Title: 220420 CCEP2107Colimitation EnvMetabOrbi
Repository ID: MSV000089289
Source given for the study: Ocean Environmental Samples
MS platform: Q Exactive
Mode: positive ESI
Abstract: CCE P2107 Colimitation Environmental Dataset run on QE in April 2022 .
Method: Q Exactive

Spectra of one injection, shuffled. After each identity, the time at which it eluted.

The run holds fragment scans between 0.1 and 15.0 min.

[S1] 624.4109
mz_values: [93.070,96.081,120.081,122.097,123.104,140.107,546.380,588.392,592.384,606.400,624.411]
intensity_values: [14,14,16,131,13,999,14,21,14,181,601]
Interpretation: Ion C34H58NO9+; neutral C34H57NO9, RDBE 7; structure open. Observed at 5.5 min.
Fragment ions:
- 624.411 C34H58NO9+ (precursor)
- 606.400 C34H56NO8+ (loss of H2O)
- 140.107 C8H14NO+
- 122.097 C8H12N+

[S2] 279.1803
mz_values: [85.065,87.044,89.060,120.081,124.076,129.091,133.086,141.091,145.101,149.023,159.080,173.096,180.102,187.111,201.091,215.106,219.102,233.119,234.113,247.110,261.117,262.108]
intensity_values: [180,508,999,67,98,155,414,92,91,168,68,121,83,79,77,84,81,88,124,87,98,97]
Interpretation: C13H27O6+; most likely C13H26O6 as [M+H]+. No structure assigned. Estimated probability 0.97. Observed at 4.4 min.
Fragment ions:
- 145.101 C11H13+
- 141.091 C8H13O2+
- 133.086 C6H13O3+
- 129.091 C7H13O2+
- 89.060 C4H9O2+
- 87.044 C4H7O2+
- 85.065 C5H9O+

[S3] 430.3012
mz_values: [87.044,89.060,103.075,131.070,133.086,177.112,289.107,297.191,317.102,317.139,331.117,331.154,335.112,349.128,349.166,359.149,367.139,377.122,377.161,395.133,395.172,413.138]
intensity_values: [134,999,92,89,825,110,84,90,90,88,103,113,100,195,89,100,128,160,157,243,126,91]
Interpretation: C19H44NO9+; most likely C19H40O9 as [M+NH4]+. No structure assigned. Likely class: Organooxygen compounds. Estimated probability 0.96. Observed at 4.7 min.
Fragment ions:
- 297.191 C13H29O7+
- 177.112 C8H17O4+
- 133.086 C6H13O3+
- 131.070 C6H11O3+
- 103.075 C5H11O2+
- 89.060 C4H9O2+
- 87.044 C4H7O2+

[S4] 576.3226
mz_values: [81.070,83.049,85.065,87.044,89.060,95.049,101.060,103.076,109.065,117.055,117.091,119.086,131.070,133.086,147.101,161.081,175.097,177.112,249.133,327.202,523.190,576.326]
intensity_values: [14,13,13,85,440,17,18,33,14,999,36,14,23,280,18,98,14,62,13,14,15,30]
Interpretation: C24H50NO14+; most likely C24H46O14 as [M+NH4]+. No structure assigned. Likely class: Carboxylic acids and derivatives. Estimated probability 0.97. Observed at 5.6 min.
Structure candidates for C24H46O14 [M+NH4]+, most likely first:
- O=C(O)CCOCCOCCOCCOCCOCCOCCOCCOCCOCCOCCC(=O)O, p=0.24
- COC(=O)COCCOCCOCCOCCOCCOCCOCCOCCOCCOCC(=O)OC, p=0.22
- something else, p=0.54
Fragment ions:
- 576.326 C24H50NO14+ (precursor)
- 177.112 C8H17O4+
- 161.081 C7H13O4+
- 133.086 C6H13O3+
- 117.055 C5H9O3+
- 89.060 C4H9O2+
- 87.044 C4H7O2+

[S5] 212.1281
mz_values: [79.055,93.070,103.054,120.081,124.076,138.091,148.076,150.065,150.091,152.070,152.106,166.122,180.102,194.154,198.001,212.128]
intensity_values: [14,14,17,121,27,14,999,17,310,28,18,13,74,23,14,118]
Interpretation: C11H18NO3+; most likely C11H17NO3 as [M+H]+. No structure assigned. Estimated probability 0.97. Observed at 5.7 min.
Fragment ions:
- 212.128 C11H18NO3+ (precursor)
- 180.102 C10H14NO2+ (loss of CH4O)
- 150.091 C9H12NO+ (loss of C2H6O2)
- 148.076 C9H10NO+ (loss of C2H8O2)
- 120.081 C8H10N+ (loss of C3H8O3)

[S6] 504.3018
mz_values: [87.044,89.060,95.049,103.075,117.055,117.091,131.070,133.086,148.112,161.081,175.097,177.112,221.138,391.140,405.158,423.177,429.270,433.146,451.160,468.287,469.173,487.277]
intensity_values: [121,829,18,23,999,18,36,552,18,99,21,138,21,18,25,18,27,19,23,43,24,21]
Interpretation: C21H46NO12+; most likely C21H42O12 as [M+NH4]+. No structure assigned. Likely class: Carboxylic acids and derivatives. Estimated probability 0.93. Observed at 4.6 min.
Structure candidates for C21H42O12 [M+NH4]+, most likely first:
- O=C(O)CCOCCOCCOCCOCCOCCOCCOCCOCCOCCO, p=0.14
- COC(=O)COCCOCCOCCOCCOCCOCCOCCOCCOCCO, p=0.07
- something else, p=0.79
Fragment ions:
- 177.112 C8H17O4+
- 161.081 C7H13O4+
- 133.086 C6H13O3+
- 117.055 C5H9O3+
- 89.060 C4H9O2+
- 87.044 C4H7O2+

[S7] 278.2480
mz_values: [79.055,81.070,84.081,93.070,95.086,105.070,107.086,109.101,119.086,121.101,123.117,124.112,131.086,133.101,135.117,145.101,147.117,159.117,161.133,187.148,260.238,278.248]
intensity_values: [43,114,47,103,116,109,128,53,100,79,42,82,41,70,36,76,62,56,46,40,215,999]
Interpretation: Composition C18H32NO+; not identified further. Estimated probability 1.00. Observed at 6.3 min.
Fragment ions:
- 278.248 C18H32NO+ (precursor)
- 260.238 C18H30N+ (loss of H2O)
- 161.133 C12H17+
- 147.117 C11H15+
- 145.101 C11H13+
- 135.117 C10H15+
- 133.101 C10H13+
- 131.086 C10H11+
- 124.112 C8H14N+
- 123.117 C9H15+
- 121.101 C9H13+
- 119.086 C9H11+
- 109.101 C8H13+
- 107.086 C8H11+
- 105.070 C8H9+
- 95.086 C7H11+
- 93.070 C7H9+
- 84.081 C5H10N+
- 81.070 C6H9+
- 79.055 C6H7+

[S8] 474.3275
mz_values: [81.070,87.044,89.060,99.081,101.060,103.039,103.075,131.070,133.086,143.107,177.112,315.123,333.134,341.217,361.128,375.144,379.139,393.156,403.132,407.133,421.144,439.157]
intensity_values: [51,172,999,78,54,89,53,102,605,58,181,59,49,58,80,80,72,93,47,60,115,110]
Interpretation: C21H48NO10+; most likely C21H44O10 as [M+NH4]+. No structure assigned. Likely class: Organooxygen compounds. Estimated probability 0.95. Observed at 4.9 min.
Fragment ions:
- 341.217 C15H33O8+
- 177.112 C8H17O4+
- 143.107 C8H15O2+
- 133.086 C6H13O3+
- 131.070 C6H11O3+
- 103.075 C5H11O2+
- 103.039 C4H7O3+
- 101.060 C5H9O2+
- 99.081 C6H11O+
- 89.060 C4H9O2+
- 87.044 C4H7O2+
- 81.070 C6H9+

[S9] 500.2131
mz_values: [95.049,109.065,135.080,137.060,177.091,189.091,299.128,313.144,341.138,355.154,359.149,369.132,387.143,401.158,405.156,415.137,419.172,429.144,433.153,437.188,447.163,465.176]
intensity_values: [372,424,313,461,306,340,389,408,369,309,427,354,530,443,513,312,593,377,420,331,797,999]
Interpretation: C23H34NO11+; most likely C23H30O11 as [M+NH4]+. No structure assigned. Estimated probability 0.97. Observed at 5.3 min.
Fragment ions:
- 465.176 C23H29O10+ (loss of H2O + NH3)
- 387.143 C21H23O7+
- 369.132 C21H21O6+
- 359.149 C20H23O6+
- 355.154 C21H23O5+
- 341.138 C20H21O5+
- 189.091 C12H13O2+
- 177.091 C11H13O2+
- 137.060 C8H9O2+
- 135.080 C9H11O+
- 109.065 C7H9O+
- 95.049 C6H7O+

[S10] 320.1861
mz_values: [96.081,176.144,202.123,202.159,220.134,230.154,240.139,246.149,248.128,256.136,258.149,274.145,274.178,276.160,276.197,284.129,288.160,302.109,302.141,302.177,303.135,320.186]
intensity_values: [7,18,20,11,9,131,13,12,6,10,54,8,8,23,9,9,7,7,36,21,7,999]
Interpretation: Best ion formula, uncertain: C18H26NO4+. Estimated probability 0.85. Observed at 0.7 min.
Fragment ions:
- 320.186 C18H26NO4+ (precursor)
- 288.160 C17H22NO3+ (loss of CH4O)
- 276.197 C17H26NO2+ (loss of CO2)
- 276.160 C16H22NO3+ (loss of C2H4O)
- 258.149 C16H20NO2+ (loss of C2H6O2)
- 248.128 C14H18NO3+ (loss of C4H8O)
- 246.149 C15H20NO2+ (loss of C3H6O2)
- 240.139 C16H18NO+ (loss of C2H8O3)
- 230.154 C15H20NO+ (loss of C3H6O3)
- 220.134 C13H18NO2+
- 202.159 C14H20N+
- 202.123 C13H16NO+
- 176.144 C12H18N+
- 96.081 C6H10N+

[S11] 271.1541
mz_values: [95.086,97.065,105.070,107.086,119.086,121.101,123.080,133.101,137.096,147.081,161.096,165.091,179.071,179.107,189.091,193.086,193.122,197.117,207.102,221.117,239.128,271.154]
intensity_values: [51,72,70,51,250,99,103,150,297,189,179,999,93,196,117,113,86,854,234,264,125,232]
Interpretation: Composition C14H23O5+; not identified further. Estimated probability 1.00. Observed at 5.9 min.
Fragment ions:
- 271.154 C14H23O5+ (precursor)
- 239.128 C13H19O4+ (loss of CH4O)
- 221.117 C13H17O3+ (loss of CH6O2)
- 207.102 C12H15O3+ (loss of C2H8O2)
- 197.117 C11H17O3+ (loss of C3H6O2)
- 193.122 C12H17O2+ (loss of C2H6O3)
- 193.086 C11H13O3+ (loss of C3H10O2)
- 189.091 C12H13O2+ (loss of C2H10O3)
- 179.107 C11H15O2+ (loss of C3H8O3)
- 165.091 C10H13O2+
- 161.096 C11H13O+
- 147.081 C10H11O+
- 137.096 C9H13O+
- 133.101 C10H13+
- 123.080 C8H11O+
- 121.101 C9H13+
- 119.086 C9H11+
- 107.086 C8H11+
- 105.070 C8H9+
- 97.065 C6H9O+
- 95.086 C7H11+

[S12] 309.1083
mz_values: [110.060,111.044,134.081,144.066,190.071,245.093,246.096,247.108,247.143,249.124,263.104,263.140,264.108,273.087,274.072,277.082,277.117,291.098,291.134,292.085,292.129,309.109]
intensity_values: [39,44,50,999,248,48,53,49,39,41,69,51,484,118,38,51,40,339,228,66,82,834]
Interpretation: Composition C14H17N2O6+; not identified further. Estimated probability 0.98. Observed at 1.3 min.
Fragment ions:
- 309.109 C14H17N2O6+ (precursor)
- 291.098 C14H15N2O5+ (loss of H2O)
- 277.082 C13H13N2O5+ (loss of CH4O)
- 273.087 C14H13N2O4+ (loss of 2 H2O)
- 247.108 C13H15N2O3+ (loss of CH2O3)
- 245.093 C13H13N2O3+ (loss of CH2O2 + H2O)
- 190.071 C7H12NO5+
- 144.066 C6H10NO3+
- 134.081 C5H12NO3+
- 111.044 C6H7O2+

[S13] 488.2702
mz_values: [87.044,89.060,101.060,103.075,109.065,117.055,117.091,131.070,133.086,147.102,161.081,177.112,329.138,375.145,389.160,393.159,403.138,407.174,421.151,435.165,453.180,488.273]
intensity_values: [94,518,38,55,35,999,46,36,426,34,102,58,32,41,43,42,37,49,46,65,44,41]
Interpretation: C20H42NO12+; most likely C20H38O12 as [M+NH4]+. No structure assigned. Likely class: Carboxylic acids and derivatives. Estimated probability 0.93. Observed at 5.3 min.
Structure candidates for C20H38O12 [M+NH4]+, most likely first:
- O=C(O)CCOCCOCCOCCOCCOCCOCCOCCOCCC(=O)O, p=0.30
- COC(=O)COCCOCCOCCOCCOCCOCCOCCOCC(=O)OC, p=0.30
- something else, p=0.40
Fragment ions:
- 488.273 C20H42NO12+ (precursor)
- 177.112 C8H17O4+
- 161.081 C7H13O4+
- 133.086 C6H13O3+
- 117.091 C6H13O2+
- 117.055 C5H9O3+
- 103.075 C5H11O2+
- 89.060 C4H9O2+
- 87.044 C4H7O2+

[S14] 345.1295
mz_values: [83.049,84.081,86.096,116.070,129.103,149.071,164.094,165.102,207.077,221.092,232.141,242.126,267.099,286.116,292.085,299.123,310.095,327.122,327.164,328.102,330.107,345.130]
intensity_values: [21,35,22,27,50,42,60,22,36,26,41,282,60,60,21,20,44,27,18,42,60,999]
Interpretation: C14H21N2O8+; most likely C14H20N2O8 as [M+H]+. No structure assigned. Likely class: Carboxylic acids and derivatives. Estimated probability 0.85. Observed at 0.9 min.
Fragment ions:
- 345.130 C14H21N2O8+ (precursor)
- 330.107 C13H18N2O8+•
- 286.116 C12H18N2O6+•
- 267.099 C12H15N2O5+ (loss of C2H6O3)
- 242.126 C11H18N2O4+•
- 221.092 C11H13N2O3+
- 207.077 C10H11N2O3+
- 165.102 C9H13N2O+
- 164.094 C9H12N2O+•
- 149.071 C8H9N2O+
- 129.103 C6H13N2O+
- 116.070 C5H10NO2+
- 86.096 C5H12N+
- 84.081 C5H10N+
- 83.049 C5H7O+

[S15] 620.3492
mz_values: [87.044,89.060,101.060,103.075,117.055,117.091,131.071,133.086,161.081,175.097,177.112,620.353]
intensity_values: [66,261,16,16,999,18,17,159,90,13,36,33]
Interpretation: C26H54NO15+; most likely C26H50O15 as [M+NH4]+. No structure assigned. Likely class: Carboxylic acids and derivatives. Estimated probability 0.99. Observed at 5.8 min.
Structure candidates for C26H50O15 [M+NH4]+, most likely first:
- COC(=O)COCCOCCOCCOCCOCCOCCOCCOCCOCCOCCOCC(=O)OC, p=0.45
- O=C(O)CCOCCOCCOCCOCCOCCOCCOCCOCCOCCOCCOCCC(=O)O, p=0.24
- something else, p=0.31
Fragment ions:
- 620.353 C26H54NO15+ (precursor)
- 161.081 C7H13O4+
- 133.086 C6H13O3+
- 117.055 C5H9O3+
- 89.060 C4H9O2+
- 87.044 C4H7O2+

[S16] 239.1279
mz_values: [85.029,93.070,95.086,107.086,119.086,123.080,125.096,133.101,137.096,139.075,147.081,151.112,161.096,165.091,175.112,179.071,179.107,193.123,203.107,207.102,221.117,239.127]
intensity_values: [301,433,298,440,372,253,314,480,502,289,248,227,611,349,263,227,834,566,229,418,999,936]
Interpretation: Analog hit: artemisinin | CC1CCC2C(C)C(=O)OC3OC4(C)CCC1C32OO4 | [M+H-H2O]+ | delta -26.0157 | -C2H2. Ion formula C13H19O4+. Treat the relationship as a lead only. Observed at 6.1 min.
Fragment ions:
- 239.127 C13H19O4+ (precursor)
- 221.117 C13H17O3+ (loss of H2O)
- 207.102 C12H15O3+ (loss of CH4O)
- 203.107 C13H15O2+ (loss of 2 H2O)
- 193.123 C12H17O2+ (loss of CH2O2)
- 179.107 C11H15O2+ (loss of C2H4O2)
- 175.112 C12H15O+ (loss of CH2O2 + H2O)
- 165.091 C10H13O2+ (loss of C3H6O2)
- 161.096 C11H13O+ (loss of C2H6O3)
- 151.112 C10H15O+ (loss of C3H4O3)
- 147.081 C10H11O+ (loss of C3H8O3)
- 139.075 C8H11O2+
- 137.096 C9H13O+
- 133.101 C10H13+
- 123.080 C8H11O+
- 119.086 C9H11+
- 107.086 C8H11+
- 95.086 C7H11+
- 93.070 C7H9+
